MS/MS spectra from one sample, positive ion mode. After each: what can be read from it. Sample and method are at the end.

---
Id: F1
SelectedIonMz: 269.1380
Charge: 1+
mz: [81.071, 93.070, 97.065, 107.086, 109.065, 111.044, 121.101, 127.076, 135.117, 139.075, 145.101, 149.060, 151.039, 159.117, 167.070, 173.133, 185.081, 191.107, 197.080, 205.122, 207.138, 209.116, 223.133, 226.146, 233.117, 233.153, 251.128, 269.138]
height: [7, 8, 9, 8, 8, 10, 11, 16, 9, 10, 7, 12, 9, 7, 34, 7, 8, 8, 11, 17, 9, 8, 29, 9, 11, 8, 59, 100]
annotation: ["C6H9+", "C7H9+", "C6H9O+", "C8H11+", "C7H9O+", "C6H7O2+", "C9H13+", "C7H11O2+", "C10H15+", "C8H11O2+", "C11H13+", "C9H9O2+", "C8H7O3+", "C12H15+", "C9H11O3+", "C13H17+ loss of CH4O5", "C9H13O4+ loss of C5H8O", "C12H15O2+ loss of C2H6O3", "C10H13O4+ loss of C4H8O", "C13H17O2+ loss of CH2O2 + H2O", "C13H19O2+ loss of CH2O3", null, "C13H19O3+ loss of CH2O2", null, "C14H17O3+ loss of 2 H2O", null, "C14H19O4+ loss of H2O", "C14H21O5+ (precursor)"]
ID: The ion is C14H21O5+. Retention 6.6 min.

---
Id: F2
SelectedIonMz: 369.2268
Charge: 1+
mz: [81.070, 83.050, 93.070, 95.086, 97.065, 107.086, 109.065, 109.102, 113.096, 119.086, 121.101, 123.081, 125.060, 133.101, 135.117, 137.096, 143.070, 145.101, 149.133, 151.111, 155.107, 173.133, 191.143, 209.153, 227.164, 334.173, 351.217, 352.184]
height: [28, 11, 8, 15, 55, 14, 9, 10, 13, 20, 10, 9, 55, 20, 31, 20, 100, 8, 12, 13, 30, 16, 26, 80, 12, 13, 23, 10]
annotation: ["C6H9+", "C5H7O+", "C7H9+", "C7H11+", "C6H9O+", "C8H11+", "C7H9O+", "C8H13+", "C7H13O+", "C9H11+", "C9H13+", "C8H11O+", "C7H9O2+", null, "C10H15+", "C9H13O+", "C7H11O3+", "C11H13+", "C11H17+", "C10H15O+", "C9H15O2+", "C13H17+", "C13H19O+", "C13H21O2+", "C13H23O3+", null, "C20H31O5+ loss of H2O", null]
ID: The ion is C20H33O6+. Retention 6.6 min.

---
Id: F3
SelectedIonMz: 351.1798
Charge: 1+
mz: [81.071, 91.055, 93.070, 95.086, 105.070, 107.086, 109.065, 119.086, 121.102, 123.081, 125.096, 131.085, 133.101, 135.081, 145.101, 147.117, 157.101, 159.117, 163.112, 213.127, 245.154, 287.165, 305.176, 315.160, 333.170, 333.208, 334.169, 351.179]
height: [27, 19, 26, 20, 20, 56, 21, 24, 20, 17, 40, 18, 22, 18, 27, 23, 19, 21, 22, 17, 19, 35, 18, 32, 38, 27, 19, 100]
annotation: ["C6H9+", "C7H7+", "C7H9+", "C7H11+", "C8H9+", "C8H11+", "C7H9O+", "C9H11+", "C9H13+", "C8H11O+", "C8H13O+", "C10H11+", null, "C9H11O+", "C11H13+", "C11H15+", "C12H13+", "C12H15+", "C11H15O+", null, "C16H21O2+", "C18H23O3+ loss of CH2O2 + H2O", "C18H25O4+ loss of CH2O2", "C19H23O4+ loss of 2 H2O", "C19H25O5+ loss of H2O", null, null, "C19H27O6+ (precursor)"]
ID: Likely formula C19H26O6 ([M+H]+, ion C19H27O6+). Retention 6.6 min.

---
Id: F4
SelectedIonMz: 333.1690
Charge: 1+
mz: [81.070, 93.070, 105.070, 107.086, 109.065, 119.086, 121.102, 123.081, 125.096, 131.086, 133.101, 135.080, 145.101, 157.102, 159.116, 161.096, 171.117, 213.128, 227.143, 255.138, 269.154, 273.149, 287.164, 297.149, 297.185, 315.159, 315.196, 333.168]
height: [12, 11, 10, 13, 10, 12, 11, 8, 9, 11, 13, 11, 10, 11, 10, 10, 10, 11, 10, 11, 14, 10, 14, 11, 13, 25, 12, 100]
annotation: ["C6H9+", "C7H9+", "C8H9+", "C8H11+", "C7H9O+", "C9H11+", "C9H13+", "C8H11O+", "C8H13O+", "C10H11+", null, "C9H11O+", "C11H13+", "C12H13+", "C12H15+", "C11H13O+", "C13H15+", "C15H17O+", "C16H19O+", "C17H19O2+ loss of C2H6O3", "C18H21O2+ loss of CH2O2 + H2O", "C17H21O3+ loss of C2H4O2", "C18H23O3+ loss of CH2O2", "C19H21O3+ loss of 2 H2O", null, "C19H23O4+ loss of H2O", null, "C19H25O5+ (precursor)"]
ID: The ion is C19H25O5+. Retention 6.6 min.

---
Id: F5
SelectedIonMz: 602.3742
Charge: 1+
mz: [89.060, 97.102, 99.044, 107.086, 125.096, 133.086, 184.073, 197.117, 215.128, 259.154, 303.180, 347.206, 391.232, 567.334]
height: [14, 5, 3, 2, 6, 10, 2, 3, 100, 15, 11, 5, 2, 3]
annotation: ["C4H9O2+", "C7H13+", null, null, "C8H13O+", null, null, null, "C11H19O4+", "C13H23O5+", "C15H27O6+", null, null, null]
ID: Likely formula C27H52O13 ([M+NH4]+, ion C27H56NO13+). Retention 6.7 min.
Structure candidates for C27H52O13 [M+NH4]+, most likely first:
O=C(O)CCCCCCCC(=O)OCCOCCOCCOCCOCCOCCOCCOCCOCCO (in silico): 15%
O=C(CCCCCCCC(=O)OCCOCCOCCOCCOCCO)OCCOCCOCCOCCO (in silico): 7%
none of these: 78%

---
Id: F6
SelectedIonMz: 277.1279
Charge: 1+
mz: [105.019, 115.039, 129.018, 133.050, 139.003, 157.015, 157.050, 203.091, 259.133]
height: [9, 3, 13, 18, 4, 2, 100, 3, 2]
annotation: ["C3H5O4+", "C5H7O3+", "C5H5O4+", "C5H9O4+", null, null, "C7H9O4+", "C9H15O5+ loss of C3H6O2", null]
ID: Level 2: Triethyl citrate | C12H20O7 | [M+H]+ | CCOC(=O)CC(O)(CC(=O)OCC)C(=O)OCC. Retention 6.7 min.

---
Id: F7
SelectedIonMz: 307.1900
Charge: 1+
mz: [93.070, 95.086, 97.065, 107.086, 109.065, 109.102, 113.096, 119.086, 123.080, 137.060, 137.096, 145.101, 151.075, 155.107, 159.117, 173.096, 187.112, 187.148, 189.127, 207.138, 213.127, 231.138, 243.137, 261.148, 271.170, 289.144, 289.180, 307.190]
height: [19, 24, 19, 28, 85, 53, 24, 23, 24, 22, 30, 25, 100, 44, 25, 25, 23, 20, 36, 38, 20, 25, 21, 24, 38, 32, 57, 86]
annotation: ["C7H9+", "C7H11+", "C6H9O+", "C8H11+", "C7H9O+", "C8H13+", "C7H13O+", "C9H11+", "C8H11O+", "C8H9O2+", "C9H13O+", "C11H13+", "C9H11O2+", "C9H15O2+", "C12H15+", "C12H13O+", "C13H15O+", "C14H19+", "C13H17O+", "C13H19O2+", "C15H17O+ loss of C3H10O3", null, null, null, "C18H23O2+ loss of 2 H2O", null, "C18H25O3+ loss of H2O", "C18H27O4+ (precursor)"]
ID: The ion is C18H27O4+. Retention 6.7 min.

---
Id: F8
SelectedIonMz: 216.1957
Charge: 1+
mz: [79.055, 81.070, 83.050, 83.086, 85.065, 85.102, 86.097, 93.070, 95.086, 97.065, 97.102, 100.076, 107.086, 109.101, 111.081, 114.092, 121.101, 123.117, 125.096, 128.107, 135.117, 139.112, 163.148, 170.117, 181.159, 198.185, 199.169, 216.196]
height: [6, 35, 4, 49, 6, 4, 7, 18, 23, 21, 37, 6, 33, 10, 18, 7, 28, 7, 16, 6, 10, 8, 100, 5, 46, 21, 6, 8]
annotation: ["C6H7+", "C6H9+", null, "C6H11+", "C5H9O+", null, "C5H12N+", "C7H9+", "C7H11+", "C6H9O+", "C7H13+", "C5H10NO+", "C8H11+", "C8H13+", "C7H11O+", "C6H12NO+", "C9H13+ loss of C3H13NO2", "C9H15+ loss of C3H11NO2", null, "C7H14NO+ loss of C5H12O", "C10H15+ loss of C2H11NO2", "C9H15O+ loss of C3H11NO", "C12H19+ loss of 2 H2O + NH3", null, "C12H21O+ loss of H2O + NH3", "C12H24NO+ loss of H2O", null, "C12H26NO2+ (precursor)"]
ID: The ion is C12H26NO2+. Retention 6.8 min.

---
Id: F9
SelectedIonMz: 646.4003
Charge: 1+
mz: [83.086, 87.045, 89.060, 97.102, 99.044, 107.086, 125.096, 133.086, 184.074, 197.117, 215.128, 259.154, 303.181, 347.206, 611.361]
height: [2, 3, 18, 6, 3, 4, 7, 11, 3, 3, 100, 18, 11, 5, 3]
annotation: [null, null, "C4H9O2+", "C7H13+", null, null, "C8H13O+", null, null, null, "C11H19O4+", "C13H23O5+", "C15H27O6+", null, null]
ID: Likely formula C29H56O14 ([M+NH4]+, ion C29H60NO14+). Retention 6.8 min.
Structure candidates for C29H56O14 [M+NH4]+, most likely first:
O=C(O)CCCCCCCC(=O)OCCOCCOCCOCCOCCOCCOCCOCCOCCOCCO (in silico): 16%
none of these: 84%

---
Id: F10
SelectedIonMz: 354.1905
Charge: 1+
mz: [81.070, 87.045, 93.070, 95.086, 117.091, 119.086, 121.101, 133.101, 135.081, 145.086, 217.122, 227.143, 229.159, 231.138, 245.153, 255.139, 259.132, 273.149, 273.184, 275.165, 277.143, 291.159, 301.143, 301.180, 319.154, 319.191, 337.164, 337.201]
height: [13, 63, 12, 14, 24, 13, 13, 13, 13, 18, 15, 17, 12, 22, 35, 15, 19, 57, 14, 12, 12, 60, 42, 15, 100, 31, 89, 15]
annotation: ["C6H9+", "C4H7O2+", "C7H9+", "C7H11+", "C6H13O2+", "C9H11+", "C9H13+", null, "C9H11O+", "C7H13O3+", "C14H17O2+", "C16H19O+", "C16H21O+", "C15H19O2+", null, "C17H19O2+ loss of CH9NO4", null, "C17H21O3+ loss of CH7NO3", null, "C17H23O3+ loss of CH5NO3", "C16H21O4+ loss of C2H7NO2", "C17H23O4+ loss of CH5NO2", "C18H21O4+ loss of 2 H2O + NH3", null, "C18H23O5+ loss of H2O + NH3", null, null, null]
ID: Likely formula C18H24O6 ([M+NH4]+, ion C18H28NO6+). Retention 6.8 min.

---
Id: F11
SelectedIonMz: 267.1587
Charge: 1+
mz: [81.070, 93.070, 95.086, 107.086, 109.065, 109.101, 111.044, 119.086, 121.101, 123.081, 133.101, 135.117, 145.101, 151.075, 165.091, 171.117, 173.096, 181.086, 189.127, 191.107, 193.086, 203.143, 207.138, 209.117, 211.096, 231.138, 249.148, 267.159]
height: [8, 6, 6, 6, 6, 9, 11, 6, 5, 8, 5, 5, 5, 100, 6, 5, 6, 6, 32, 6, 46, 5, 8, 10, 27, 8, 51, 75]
annotation: ["C6H9+", "C7H9+", "C7H11+", "C8H11+", "C7H9O+", "C8H13+", "C6H7O2+", "C9H11+", "C9H13+", "C8H11O+", null, "C10H15+", "C11H13+", "C9H11O2+", "C10H13O2+", "C13H15+ loss of C2H8O4", "C12H13O+ loss of C3H10O3", "C10H13O3+ loss of C5H10O", "C13H17O+ loss of C2H6O3", "C12H15O2+ loss of C3H8O2", "C11H13O3+ loss of C4H10O", "C14H19O+ loss of CH2O2 + H2O", "C13H19O2+ loss of C2H4O2", "C12H17O3+ loss of C3H6O", "C11H15O4+ loss of C4H8", "C15H19O2+ loss of 2 H2O", "C15H21O3+ loss of H2O", "C15H23O4+ (precursor)"]
ID: Likely formula C15H22O4 ([M+H]+, ion C15H23O4+). Retention 6.8 min.

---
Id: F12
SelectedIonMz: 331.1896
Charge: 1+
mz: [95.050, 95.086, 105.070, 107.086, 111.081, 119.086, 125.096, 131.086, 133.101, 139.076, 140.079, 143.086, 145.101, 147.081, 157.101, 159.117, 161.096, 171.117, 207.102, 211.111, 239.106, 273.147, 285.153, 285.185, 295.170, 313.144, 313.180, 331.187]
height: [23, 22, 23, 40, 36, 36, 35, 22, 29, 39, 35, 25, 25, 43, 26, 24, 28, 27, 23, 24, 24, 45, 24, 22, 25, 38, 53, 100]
annotation: ["C6H7O+", "C7H11+", "C8H9+", "C8H11+", "C7H11O+", "C9H11+", "C8H13O+", "C10H11+", null, "C8H11O2+", null, "C11H11+", "C11H13+", "C10H11O+", "C12H13+", "C12H15+", "C11H13O+", "C13H15+", "C12H15O3+", "C15H15O+", null, null, null, "C19H25O2+ loss of CH2O2", "C20H23O2+ loss of 2 H2O", null, "C20H25O3+ loss of H2O", "C20H27O4+ (precursor)"]
ID: The ion is C20H27O4+. Retention 6.8 min.
Structure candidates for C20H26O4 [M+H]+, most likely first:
CC(C=CC1C(C)C(=O)C(=O)CC1(C)C)=CC=CC(C)=CC(=O)O: 7%
4-oxo-16-hydroxyretinoic acid, CC(C=CC1=C(C)C(=O)CCC1(C)CO)=CC=CC(C)=CC(=O)O: 4%
none of these: 89%

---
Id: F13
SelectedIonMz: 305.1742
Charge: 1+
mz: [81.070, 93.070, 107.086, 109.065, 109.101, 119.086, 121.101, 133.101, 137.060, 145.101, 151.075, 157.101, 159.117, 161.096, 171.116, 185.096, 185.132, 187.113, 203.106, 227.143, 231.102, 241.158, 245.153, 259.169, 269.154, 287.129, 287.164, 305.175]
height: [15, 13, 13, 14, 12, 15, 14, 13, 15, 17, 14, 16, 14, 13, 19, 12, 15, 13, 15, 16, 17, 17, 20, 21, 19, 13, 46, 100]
annotation: ["C6H9+", "C7H9+", "C8H11+", "C7H9O+", "C8H13+", "C9H11+", "C9H13+", null, "C8H9O2+", "C11H13+", "C9H11O2+", "C12H13+", "C12H15+", "C11H13O+", "C13H15+", "C13H13O+", "C14H17+", "C13H15O+", "C13H15O2+", "C16H19O+ loss of C2H6O3", "C14H15O3+ loss of C4H10O", "C17H21O+ loss of CH2O2 + H2O", null, "C17H23O2+ loss of CH2O2", "C18H21O2+ loss of 2 H2O", null, "C18H23O3+ loss of H2O", "C18H25O4+ (precursor)"]
ID: The ion is C18H25O4+. Retention 6.8 min.

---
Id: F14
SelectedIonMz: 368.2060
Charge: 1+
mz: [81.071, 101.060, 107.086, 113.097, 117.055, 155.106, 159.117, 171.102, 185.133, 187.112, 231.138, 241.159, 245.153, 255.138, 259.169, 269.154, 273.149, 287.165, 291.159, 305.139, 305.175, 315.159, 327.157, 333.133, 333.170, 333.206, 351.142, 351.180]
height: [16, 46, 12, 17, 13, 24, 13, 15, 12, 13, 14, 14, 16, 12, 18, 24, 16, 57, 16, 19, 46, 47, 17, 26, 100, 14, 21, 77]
annotation: ["C6H9+", "C5H9O2+", "C8H11+", "C7H13O+", "C5H9O3+", "C9H15O2+", "C12H15+", "C9H15O3+", "C14H17+", "C13H15O+", "C15H19O2+", "C17H21O+", "C16H21O2+", "C17H19O2+", "C17H23O2+", "C18H21O2+ loss of CH9NO4", "C17H21O3+ loss of C2H9NO3", "C18H23O3+ loss of CH7NO3", "C17H23O4+ loss of C2H7NO2", "C17H21O5+ loss of C2H9NO", "C18H25O4+ loss of CH5NO2", "C19H23O4+ loss of 2 H2O + NH3", null, null, "C19H25O5+ loss of H2O + NH3", null, null, "C19H27O6+ loss of NH3"]
ID: Likely formula C19H26O6 ([M+NH4]+, ion C19H30NO6+). Retention 6.8 min.

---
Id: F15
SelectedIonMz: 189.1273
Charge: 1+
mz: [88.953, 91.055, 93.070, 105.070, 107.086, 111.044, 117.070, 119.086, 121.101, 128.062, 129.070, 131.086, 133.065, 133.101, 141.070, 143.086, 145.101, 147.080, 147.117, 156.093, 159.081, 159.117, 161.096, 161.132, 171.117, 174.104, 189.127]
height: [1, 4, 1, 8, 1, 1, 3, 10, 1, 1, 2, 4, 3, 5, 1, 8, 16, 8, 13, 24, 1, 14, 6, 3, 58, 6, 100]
annotation: [null, "C7H7+ loss of C6H10O", null, "C8H9+ loss of C5H8O", null, null, "C9H9+ loss of C4H8O", "C9H11+ loss of C4H6O", null, null, null, "C10H11+ loss of C3H6O", "C9H9O+ loss of C4H8", null, null, "C11H11+ loss of C2H6O", "C11H13+ loss of C2H4O", "C10H11O+ loss of C3H6", "C11H15+ loss of C2H2O", "C12H12+•", null, "C12H15+ loss of CH2O", "C11H13O+ loss of C2H4", "C12H17+ loss of CO", "C13H15+ loss of H2O", null, "C13H17O+ (precursor)"]
ID: The ion is C13H17O+. Retention 7.1 min.

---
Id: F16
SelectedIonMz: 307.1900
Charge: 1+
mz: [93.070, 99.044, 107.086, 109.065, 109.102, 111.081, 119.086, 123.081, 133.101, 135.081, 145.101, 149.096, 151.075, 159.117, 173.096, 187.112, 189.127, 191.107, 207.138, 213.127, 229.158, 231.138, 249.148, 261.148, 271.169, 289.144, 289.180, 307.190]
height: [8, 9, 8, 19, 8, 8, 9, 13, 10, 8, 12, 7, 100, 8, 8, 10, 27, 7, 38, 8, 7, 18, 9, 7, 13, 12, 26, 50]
annotation: ["C7H9+", "C5H7O2+", "C8H11+", "C7H9O+", "C8H13+", "C7H11O+", "C9H11+", "C8H11O+", null, "C9H11O+", "C11H13+", "C10H13O+", "C9H11O2+", "C12H15+", "C12H13O+", "C13H15O+", "C13H17O+", "C12H15O2+", "C13H19O2+", "C15H17O+ loss of C3H10O3", null, "C15H19O2+ loss of C3H8O2", "C15H21O3+ loss of C3H6O", "C16H21O3+ loss of C2H6O", "C18H23O2+ loss of 2 H2O", null, "C18H25O3+ loss of H2O", "C18H27O4+ (precursor)"]
ID: The ion is C18H27O4+. Retention 7.1 min.

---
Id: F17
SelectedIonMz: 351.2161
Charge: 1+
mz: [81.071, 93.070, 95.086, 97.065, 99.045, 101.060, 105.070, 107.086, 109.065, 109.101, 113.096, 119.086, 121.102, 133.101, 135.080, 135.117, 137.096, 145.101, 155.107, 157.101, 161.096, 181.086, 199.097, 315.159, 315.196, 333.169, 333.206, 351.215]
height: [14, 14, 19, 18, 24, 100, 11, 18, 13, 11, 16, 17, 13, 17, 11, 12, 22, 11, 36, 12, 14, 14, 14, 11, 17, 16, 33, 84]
annotation: ["C6H9+", "C7H9+", "C7H11+", "C6H9O+", "C5H7O2+", "C5H9O2+", "C8H9+", "C8H11+", "C7H9O+", "C8H13+", "C7H13O+", "C9H11+", "C9H13+", null, "C9H11O+", "C10H15+", "C9H13O+", "C11H13+", "C9H15O2+", "C12H13+", "C11H13O+", "C10H13O3+", "C10H15O4+", null, "C20H27O3+ loss of 2 H2O", null, "C20H29O4+ loss of H2O", "C20H31O5+ (precursor)"]
ID: The ion is C20H31O5+. Retention 7.1 min.

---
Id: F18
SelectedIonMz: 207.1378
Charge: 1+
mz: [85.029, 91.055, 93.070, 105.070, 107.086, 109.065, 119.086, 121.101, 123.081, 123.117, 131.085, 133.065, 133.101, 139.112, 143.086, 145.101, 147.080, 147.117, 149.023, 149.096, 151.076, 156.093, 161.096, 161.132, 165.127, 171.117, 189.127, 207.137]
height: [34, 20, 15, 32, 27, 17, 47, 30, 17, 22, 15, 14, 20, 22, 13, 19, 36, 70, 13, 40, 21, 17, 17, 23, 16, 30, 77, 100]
annotation: ["C4H5O2+", "C7H7+", "C7H9+", "C8H9+", "C8H11+", "C7H9O+ loss of C6H10O", "C9H11+ loss of C4H8O2", "C9H13+ loss of C4H6O2", "C8H11O+ loss of C5H8O", "C9H15+ loss of C4H4O2", "C10H11+ loss of C3H8O2", "C9H9O+ loss of C4H10O", null, "C9H15O+ loss of C4H4O", "C11H11+ loss of C2H8O2", "C11H13+ loss of C2H6O2", "C10H11O+ loss of C3H8O", "C11H15+ loss of C2H4O2", null, "C10H13O+ loss of C3H6O", "C9H11O2+ loss of C4H8", "C12H12+•", "C11H13O+ loss of C2H6O", "C12H17+ loss of CH2O2", "C11H17O+ loss of C2H2O", "C13H15+ loss of 2 H2O", "C13H17O+ loss of H2O", "C13H19O2+ (precursor)"]
ID: The ion is C13H19O2+. Retention 7.2 min.

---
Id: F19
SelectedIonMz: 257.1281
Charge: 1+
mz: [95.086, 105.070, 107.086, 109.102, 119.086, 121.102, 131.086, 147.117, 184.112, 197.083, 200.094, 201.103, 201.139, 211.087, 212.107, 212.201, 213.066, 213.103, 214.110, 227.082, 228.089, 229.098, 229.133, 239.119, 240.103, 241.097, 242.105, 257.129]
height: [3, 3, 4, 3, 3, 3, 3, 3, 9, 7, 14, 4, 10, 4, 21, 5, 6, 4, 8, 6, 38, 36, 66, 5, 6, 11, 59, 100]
annotation: ["C7H11+", "C8H9+", "C8H11+", "C8H13+", "C9H11+", "C9H13+", "C10H11+", "C11H15+", "C13H14N+ loss of C2H3NO2", null, null, "C12H13N2O+ loss of C3H4O", "C13H17N2+ loss of C2O2", "C13H11N2O+ loss of C2H6O", "C14H14NO+ loss of CH3NO", null, "C12H9N2O2+ loss of C3H8", "C13H13N2O+ loss of C2H4O", "C13H14N2O+•", "C13H11N2O2+ loss of C2H6", null, "C13H13N2O2+ loss of C2H4", "C14H17N2O+ loss of CO", "C15H15N2O+ loss of H2O", "C15H14NO2+ loss of NH3", "C14H13N2O2+ loss of CH4", "C14H14N2O2+•", "C15H17N2O2+ (precursor)"]
ID: The ion is C15H17N2O2+. Retention 7.2 min.

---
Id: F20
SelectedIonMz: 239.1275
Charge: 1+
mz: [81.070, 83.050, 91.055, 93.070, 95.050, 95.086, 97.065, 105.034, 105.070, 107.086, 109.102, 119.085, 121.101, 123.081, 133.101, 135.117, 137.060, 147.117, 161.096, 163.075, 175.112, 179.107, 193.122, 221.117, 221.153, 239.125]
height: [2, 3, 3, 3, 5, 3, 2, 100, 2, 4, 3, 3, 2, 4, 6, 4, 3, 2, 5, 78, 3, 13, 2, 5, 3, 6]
annotation: [null, null, null, null, "C6H7O+", null, null, "C7H5O+", null, "C8H11+", null, null, null, null, null, null, null, null, "C11H13O+ loss of C2H6O3", "C10H11O2+ loss of C3H8O2", null, "C11H15O2+ loss of C2H4O2", null, "C13H17O3+ loss of H2O", null, null]
ID: Likely formula C13H18O4 ([M+H]+, ion C13H19O4+). Retention 7.2 min.

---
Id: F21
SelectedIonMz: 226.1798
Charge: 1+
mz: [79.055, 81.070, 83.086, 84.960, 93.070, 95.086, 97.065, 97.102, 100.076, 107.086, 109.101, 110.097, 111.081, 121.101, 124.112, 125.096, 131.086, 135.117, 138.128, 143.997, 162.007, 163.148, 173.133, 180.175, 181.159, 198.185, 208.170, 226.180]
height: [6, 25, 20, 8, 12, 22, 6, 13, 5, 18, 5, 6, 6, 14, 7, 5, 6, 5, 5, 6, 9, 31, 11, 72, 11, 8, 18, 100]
annotation: ["C6H7+", "C6H9+", "C6H11+", null, "C7H9+", "C7H11+", "C6H9O+", "C7H13+", "C5H10NO+", "C8H11+", "C8H13+", "C7H12N+", "C7H11O+", "C9H13+", "C8H14N+", "C8H13O+", "C10H11+ loss of C3H13NO2", "C10H15+ loss of C3H9NO2", "C9H16N+ loss of C4H8O2", null, null, "C12H19+ loss of CH5NO2", "C13H17+ loss of 2 H2O + NH3", "C12H22N+ loss of CH2O2", "C12H21O+ loss of CH3NO", null, "C13H22NO+ loss of H2O", "C13H24NO2+ (precursor)"]
ID: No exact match. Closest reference: Brassylic acid, O=C(O)CCCCCCCCCCCC(=O)O ([M+H-H2O]+ 227.1642), shifted by -0.9840 (+HN -O). Ion formula C13H24NO2+. The link is tentative. Retention 7.5 min.

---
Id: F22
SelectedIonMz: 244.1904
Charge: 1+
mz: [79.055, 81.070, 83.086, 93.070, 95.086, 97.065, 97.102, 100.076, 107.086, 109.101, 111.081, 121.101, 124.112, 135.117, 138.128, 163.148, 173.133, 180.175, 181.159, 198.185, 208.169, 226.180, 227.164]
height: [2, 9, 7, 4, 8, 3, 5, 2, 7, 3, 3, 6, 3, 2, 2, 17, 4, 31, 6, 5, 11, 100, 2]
annotation: [null, "C6H9+", "C6H11+", null, "C7H11+", null, "C7H13+", null, "C8H11+", null, null, "C9H13+", null, null, null, "C12H19+ loss of CH7NO3", "C13H17+ loss of H9NO3", "C12H22N+ loss of CH2O2 + H2O", "C12H21O+ loss of CH5NO2", "C12H24NO+ loss of CH2O2", "C13H22NO+ loss of 2 H2O", "C13H24NO2+ loss of H2O", null]
ID: Likely formula C13H25NO3 ([M+H]+, ion C13H26NO3+). Retention 7.5 min.
Structure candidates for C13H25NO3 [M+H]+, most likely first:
13-amino-13-oxotridecanoic acid, NC(=O)CCCCCCCCCCCC(=O)O (in silico): 21%
none of these: 79%

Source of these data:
Source given for the study: environmental samples
MS platform: Q Exactive
Preparation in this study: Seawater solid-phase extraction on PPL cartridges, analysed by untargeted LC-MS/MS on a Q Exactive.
Sample: material: coastal sea water DOM; extract: PPL solid-phase extraction
Dataset: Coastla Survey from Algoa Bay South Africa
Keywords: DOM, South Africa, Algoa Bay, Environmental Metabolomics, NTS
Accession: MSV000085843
